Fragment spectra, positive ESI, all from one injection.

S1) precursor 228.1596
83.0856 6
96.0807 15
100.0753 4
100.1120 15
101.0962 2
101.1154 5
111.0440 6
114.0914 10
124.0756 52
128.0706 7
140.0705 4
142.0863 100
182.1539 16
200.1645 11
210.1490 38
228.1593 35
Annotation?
The ion is C12H22NO3+. Eluted at 295 s.
Assigned peaks: 83.0856 C6H11+ (loss of C6H11NO3); 96.0807 C6H10N+ (loss of C6H12O3); 100.1120 C6H14N+ (loss of C6H8O3); 111.0440 C6H7O2+ (loss of C6H15NO); 114.0914 C6H12NO+ (loss of C6H10O2); 124.0756 C7H10NO+ (loss of C5H12O2); 128.0706 C6H10NO2+ (loss of C6H12O); 142.0863 C7H12NO2+ (loss of C5H10O); 182.1539 C11H20NO+ (loss of CH2O2); 200.1645 C11H22NO2+ (loss of CO); 210.1490 C12H20NO2+ (loss of H2O); 228.1593 precursor

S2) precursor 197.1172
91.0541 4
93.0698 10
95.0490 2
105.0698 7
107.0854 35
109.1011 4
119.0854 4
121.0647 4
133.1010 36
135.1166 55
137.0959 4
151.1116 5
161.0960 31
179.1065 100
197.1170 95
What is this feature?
Neutral formula C11H16O3 ([M+H]+); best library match Loliolide, SMILES CC1(C)CC(O)CC2(C)OC(=O)C=C12. (Organoheterocyclic compounds > Benzofurans). Eluted at 296 s.
Assigned peaks: 91.0541 C7H7+ (loss of C4H10O3); 93.0698 C7H9+ (loss of C4H8O3); 95.0490 C6H7O+ (loss of C5H10O2); 105.0698 C8H9+ (loss of C3H8O3); 107.0854 C8H11+ (loss of C3H6O3); 109.1011 C8H13+ (loss of C3H4O3); 119.0854 C9H11+ (loss of C2H6O3); 121.0647 C8H9O+ (loss of C3H8O2); 135.1166 C10H15+ (loss of CH2O3); 137.0959 C9H13O+ (loss of C2H4O2); 151.1116 C10H15O+ (loss of CH2O2); 161.0960 C11H13O+ (loss of 2 H2O); 179.1065 C11H15O2+ (loss of H2O); 197.1170 precursor

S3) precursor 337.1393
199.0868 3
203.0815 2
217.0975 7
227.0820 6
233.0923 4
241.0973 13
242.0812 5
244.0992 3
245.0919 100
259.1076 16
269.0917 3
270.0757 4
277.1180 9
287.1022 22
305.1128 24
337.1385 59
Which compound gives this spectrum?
The ion is C16H21N2O6+. Eluted at 297 s.
Assigned peaks: 217.0975 C12H13N2O2+ (loss of C4H8O4); 227.0820 C13H11N2O2+ (loss of C3H10O4); 233.0923 C12H13N2O3+ (loss of C4H8O3); 241.0973 C14H13N2O2+ (loss of C2H8O4); 242.0812 C14H12NO3+ (loss of C2H9NO3); 245.0919 C13H13N2O3+ (loss of C3H8O3); 259.1076 C14H15N2O3+ (loss of C2H6O3); 277.1180 C14H17N2O4+ (loss of C2H4O2); 287.1022 C15H15N2O4+ (loss of CH6O2); 305.1128 C15H17N2O5+ (loss of CH4O); 337.1385 precursor

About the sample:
Source given for the study: environmental samples
Acquired on: Q Exactive
Study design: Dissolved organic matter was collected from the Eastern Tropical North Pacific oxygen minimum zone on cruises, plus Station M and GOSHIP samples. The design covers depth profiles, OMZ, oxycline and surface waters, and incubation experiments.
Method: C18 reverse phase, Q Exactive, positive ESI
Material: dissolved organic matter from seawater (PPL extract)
Extract: solid phase extraction (PPL), methanol
Title: Lab ETNP 2017 and 2018
Tags: DOM, marine metabolomes
